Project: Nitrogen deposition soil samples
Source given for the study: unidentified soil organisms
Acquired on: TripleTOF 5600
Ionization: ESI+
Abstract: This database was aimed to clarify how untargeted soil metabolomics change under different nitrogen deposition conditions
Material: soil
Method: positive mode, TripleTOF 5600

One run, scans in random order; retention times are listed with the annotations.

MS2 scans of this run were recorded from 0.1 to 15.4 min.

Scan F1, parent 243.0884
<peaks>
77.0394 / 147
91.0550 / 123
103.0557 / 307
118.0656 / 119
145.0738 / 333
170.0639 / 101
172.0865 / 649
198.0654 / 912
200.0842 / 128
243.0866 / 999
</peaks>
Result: Formula C12H10N4O2, ion [M+H]+. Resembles lumichrome (Cc1cc2nc3nc(O)nc(O)c3nc2cc1C) but not peak for peak; possibly an isomer. (Organoheterocyclic compounds / Pteridines and derivatives). Elutes at 3.3 min.
Annotated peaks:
  77.0394 = C6H5+
  91.0550 = C7H7+
  103.0557 = C8H7+
  118.0656 = C8H8N+
  172.0865 = C10H10N3+ (C2HNO2 lost)
  198.0654 = C11H8N3O+ (CH3NO lost)
  200.0842 = C11H10N3O+ (HNCO lost)
  243.0866 = C12H11N4O2+ precursor

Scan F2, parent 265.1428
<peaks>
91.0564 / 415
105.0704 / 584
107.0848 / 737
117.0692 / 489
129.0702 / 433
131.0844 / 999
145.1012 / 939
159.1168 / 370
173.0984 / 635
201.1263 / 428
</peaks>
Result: Ion C15H21O4+, likely [M+H]+ of C15H20O4; structure open. Confidence 0.84. Elutes at 3.0 min.
Annotated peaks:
  105.0704 = C8H9+
  107.0848 = C8H11+
  117.0692 = C9H9+
  129.0702 = C10H9+
  131.0844 = C10H11+
  145.1012 = C11H13+
  159.1168 = C12H15+
  201.1263 = C14H17O+ (CH2O2 + H2O lost)

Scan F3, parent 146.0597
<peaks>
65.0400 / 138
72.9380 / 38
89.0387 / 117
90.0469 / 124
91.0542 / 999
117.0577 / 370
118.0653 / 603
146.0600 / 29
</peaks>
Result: Composition C9H8NO+; not identified further. Likely class: Indoles and derivatives. Confidence 1.00. Elutes at 3.3 min.
Annotated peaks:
  65.0400 = C5H5+ (C4H3NO lost)
  89.0387 = C7H5+ (C2H3NO lost)
  91.0542 = C7H7+ (C2HNO lost)
  118.0653 = C8H8N+ (CO lost)
  146.0600 = C9H8NO+ precursor

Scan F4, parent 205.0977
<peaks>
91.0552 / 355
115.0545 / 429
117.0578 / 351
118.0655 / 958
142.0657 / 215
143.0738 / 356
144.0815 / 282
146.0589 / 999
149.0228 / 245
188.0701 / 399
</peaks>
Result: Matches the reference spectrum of Tryptophan. Formula C11H12N2O2, ion [M+H]+, structure NC(Cc1c[nH]c2ccccc12)C(=O)O. Class: Organoheterocyclic compounds > Indoles and derivatives. Elutes at 2.2 min.
Annotated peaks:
  91.0552 = C7H7+
  115.0545 = C9H7+ (C2H6N2O2 lost)
  118.0655 = C8H8N+ from *c1c[nH]c2ccccc12
  142.0657 = C10H8N+ (CH5NO2 lost)
  144.0815 = C10H10N+ (CH3NO2 lost)
  146.0589 = C9H8NO+ (C2H5NO lost)
  188.0701 = C11H10NO2+ (NH3 lost)

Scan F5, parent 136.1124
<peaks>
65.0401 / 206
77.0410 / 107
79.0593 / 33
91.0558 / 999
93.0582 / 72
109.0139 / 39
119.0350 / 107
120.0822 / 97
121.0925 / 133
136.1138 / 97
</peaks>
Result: Composition C9H14N+; not identified further. Likely class: Benzene and substituted derivatives. Confidence 1.00. Elutes at 0.7 min.
Annotated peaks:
  65.0401 = C5H5+ (C4H9N lost)
  91.0558 = C7H7+ (C2H7N lost)
  120.0822 = C8H10N+ (CH4 lost)
  136.1138 = C9H14N+ precursor

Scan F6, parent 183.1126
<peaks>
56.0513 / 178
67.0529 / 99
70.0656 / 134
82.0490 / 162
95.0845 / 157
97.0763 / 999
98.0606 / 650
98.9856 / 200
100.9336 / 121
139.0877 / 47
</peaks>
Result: Composition C9H15N2O2+; not identified further. Confidence 0.99. Elutes at 2.2 min.
Annotated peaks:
  67.0529 = C5H7+
  70.0656 = C4H8N+
  95.0845 = C7H11+ (C2H4N2O2 lost)
  97.0763 = C5H9N2+ (C4H6O2 lost)
  98.0606 = C5H8NO+ (C4H7NO lost)
  139.0877 = C7H11N2O+ (C2H4O lost)

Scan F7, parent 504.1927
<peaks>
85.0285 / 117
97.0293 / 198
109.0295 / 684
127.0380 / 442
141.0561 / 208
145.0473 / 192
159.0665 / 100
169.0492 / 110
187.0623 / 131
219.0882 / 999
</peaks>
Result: Ion C18H34NO15+, likely [M+NH4]+ of C18H30O15; structure open. Confidence 0.95. Elutes at 1.0 min.
Annotated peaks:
  85.0285 = C4H5O2+
  97.0293 = C5H5O2+
  109.0295 = C6H5O2+
  127.0380 = C6H7O3+
  141.0561 = C7H9O3+
  159.0665 = C7H11O4+
  169.0492 = C8H9O4+
  187.0623 = C8H11O5+
  219.0882 = C9H15O6+

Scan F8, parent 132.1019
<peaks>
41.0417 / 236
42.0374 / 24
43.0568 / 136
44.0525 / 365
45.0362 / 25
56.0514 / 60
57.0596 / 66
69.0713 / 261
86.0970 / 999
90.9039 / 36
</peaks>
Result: Level 3: C6H13NO2 | [M+H]+ | Isoleucine or isomer | CCC(C)C(N)C(=O)O Could also be Norleucine (CCCCC(N)C(=O)O). Compound class: Carboxylic acids and derivatives. Elutes at 1.0 min.
Annotated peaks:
  69.0713 = C5H9+ (CH5NO2 lost)
  86.0970 = C5H12N+ (CH2O2 lost)

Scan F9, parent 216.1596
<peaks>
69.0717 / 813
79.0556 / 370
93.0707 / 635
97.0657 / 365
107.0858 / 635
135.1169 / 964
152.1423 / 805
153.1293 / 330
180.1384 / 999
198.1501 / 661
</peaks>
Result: Ion C11H22NO3+, likely [M+H]+ of C11H21NO3; structure open. Likely class: Fatty Acyls. Confidence 1.00. Elutes at 3.9 min.
Annotated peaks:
  79.0556 = C6H7+
  93.0707 = C7H9+
  97.0657 = C6H9O+
  107.0858 = C8H11+
  135.1169 = C10H15+ (CH7NO3 lost)
  152.1423 = C10H18N+ (CH2O2 + H2O lost)
  153.1293 = C10H17O+ (CH5NO2 lost)
  180.1384 = C11H18NO+ (2 H2O lost)
  198.1501 = C11H20NO2+ (H2O lost)
Chance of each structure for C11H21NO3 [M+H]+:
  0.18 11-amino-11-oxoundecanoic acid, NC(=O)CCCCCCCCCC(=O)O (in silico)
  0.82 something else

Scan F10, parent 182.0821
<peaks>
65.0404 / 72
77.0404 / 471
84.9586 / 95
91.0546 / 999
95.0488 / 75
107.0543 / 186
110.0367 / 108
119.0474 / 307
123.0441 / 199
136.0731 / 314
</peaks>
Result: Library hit: Tyrosine; C9H11NO3; [M+H]+; NC(Cc1ccc(O)cc1)C(=O)O. Belongs to Organic acids and derivatives > Carboxylic acids and derivatives. Elutes at 1.0 min.
Annotated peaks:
  91.0546 = C7H7+ benzyl/tropylium
  95.0488 = C6H7O+ from *c1ccc(O)cc1
  123.0441 = C7H7O2+ (C2H5NO lost)

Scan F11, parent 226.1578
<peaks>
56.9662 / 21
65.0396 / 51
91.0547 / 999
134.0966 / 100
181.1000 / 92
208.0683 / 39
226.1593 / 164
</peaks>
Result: Composition C16H20N+; not identified further. Likely class: Benzene and substituted derivatives. Confidence 1.00. Elutes at 2.6 min.
Annotated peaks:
  65.0396 = C5H5+
  91.0547 = C7H7+
  134.0966 = C9H12N+ (C7H8 lost)
  181.1000 = C14H13+ (C2H7N lost)
  226.1593 = C16H20N+ precursor

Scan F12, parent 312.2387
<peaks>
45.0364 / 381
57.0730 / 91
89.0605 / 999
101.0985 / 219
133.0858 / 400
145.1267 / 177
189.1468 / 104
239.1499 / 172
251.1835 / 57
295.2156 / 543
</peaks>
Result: Ion C14H34NO6+, likely [M+NH4]+ of C14H30O6; structure open. Likely class: Organooxygen compounds. Confidence 0.93. Elutes at 3.8 min.
Annotated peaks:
  89.0605 = C4H9O2+
  133.0858 = C6H13O3+
  239.1499 = C10H23O6+ (C4H11N lost)
  251.1835 = C12H27O5+ (C2H7NO lost)
Chance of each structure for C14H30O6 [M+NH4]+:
  0.46 2-[2-[2-[2-(2-butoxyethoxy)ethoxy]ethoxy]ethoxy]ethanol, CCCCOCCOCCOCCOCCOCCO
  0.54 something else

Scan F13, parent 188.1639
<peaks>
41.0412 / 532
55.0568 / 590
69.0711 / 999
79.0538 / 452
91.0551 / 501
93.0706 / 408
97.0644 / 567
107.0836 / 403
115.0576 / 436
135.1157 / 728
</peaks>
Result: Composition C10H22NO2+; not identified further. Confidence 0.90. Elutes at 3.4 min.
Annotated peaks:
  69.0711 = C5H9+
  79.0538 = C6H7+
  91.0551 = C7H7+ (C3H15NO2 lost)
  93.0706 = C7H9+ (C3H13NO2 lost)
  97.0644 = C6H9O+ (C4H13NO lost)
  135.1157 = C10H15+ (2 H2O + NH3 lost)

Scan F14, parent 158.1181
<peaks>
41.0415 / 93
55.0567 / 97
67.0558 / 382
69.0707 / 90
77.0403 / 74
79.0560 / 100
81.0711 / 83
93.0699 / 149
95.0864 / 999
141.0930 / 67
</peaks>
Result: Composition C8H16NO2+; not identified further. Likely class: Oxanes. Confidence 1.00. Elutes at 2.4 min.
Annotated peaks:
  67.0558 = C5H7+ (C3H9NO2 lost)
  69.0707 = C5H9+ (C3H7NO2 lost)
  77.0403 = C6H5+ (C2H11NO2 lost)
  81.0711 = C6H9+ (C2H7NO2 lost)
  93.0699 = C7H9+ (CH7NO2 lost)
  95.0864 = C7H11+ (CH5NO2 lost)

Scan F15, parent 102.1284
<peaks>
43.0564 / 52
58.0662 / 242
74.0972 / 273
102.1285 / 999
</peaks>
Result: Ion C6H16N+, likely [M+H]+ of C6H15N; structure open. Likely class: Organonitrogen compounds. Confidence 0.98. Elutes at 1.0 min.
Annotated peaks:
  58.0662 = C3H8N+ (C3H8 lost)
  74.0972 = C4H12N+ (C2H4 lost)
  102.1285 = C6H16N+ precursor
Chance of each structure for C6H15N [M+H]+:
  0.41 Triethylamine, CCN(CC)CC
  0.26 hexylamine, CCCCCCN
  0.06 methanidyl(pentan-2-yl)azanium, [CH2-][NH2+]C(C)CCC
  0.27 something else

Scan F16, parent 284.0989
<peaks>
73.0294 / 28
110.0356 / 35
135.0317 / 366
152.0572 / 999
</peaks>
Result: Ion C10H14N5O5+, likely [M+H]+ of C10H13N5O5; structure open. Likely class: Purine nucleosides. Confidence 0.98. Elutes at 1.0 min.
Annotated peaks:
  152.0572 = C5H6N5O+
Chance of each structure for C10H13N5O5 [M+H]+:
  0.43 Guanosine, Nc1nc2c(ncn2C2OC(CO)C(O)C2O)c(=O)[nH]1
  0.57 something else

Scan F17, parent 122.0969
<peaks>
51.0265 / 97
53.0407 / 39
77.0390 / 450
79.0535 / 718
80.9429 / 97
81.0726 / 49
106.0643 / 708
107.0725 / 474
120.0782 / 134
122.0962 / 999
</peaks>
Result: Ion C8H12N+, likely [M+H]+ of C8H11N; structure open. Likely class: Pyridines and derivatives. Confidence 0.97. Elutes at 0.7 min.
Annotated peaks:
  77.0390 = C6H5+ (C2H7N lost)
  79.0535 = C6H7+ (C2H5N lost)
  106.0643 = C7H8N+ (CH4 lost)
  122.0962 = C8H12N+ precursor
Chance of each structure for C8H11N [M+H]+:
  0.28 2,4,6-Trimethylpyridine, Cc1cc(C)nc(C)c1
  0.06 2,3,6-trimethylpyridine, Cc1ccc(C)c(C)n1
  0.04 2,3,5-Trimethylpyridine, Cc1cnc(C)c(C)c1
  0.62 something else

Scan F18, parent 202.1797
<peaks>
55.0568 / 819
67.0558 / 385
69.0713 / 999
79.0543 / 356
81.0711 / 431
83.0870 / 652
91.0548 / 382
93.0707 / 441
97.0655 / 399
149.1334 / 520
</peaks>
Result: Composition C11H24NO2+; not identified further. Confidence 1.00. Elutes at 4.0 min.
Annotated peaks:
  67.0558 = C5H7+
  69.0713 = C5H9+
  79.0543 = C6H7+
  81.0711 = C6H9+
  83.0870 = C6H11+
  91.0548 = C7H7+
  93.0707 = C7H9+
  97.0655 = C6H9O+
  149.1334 = C11H17+ (2 H2O + NH3 lost)
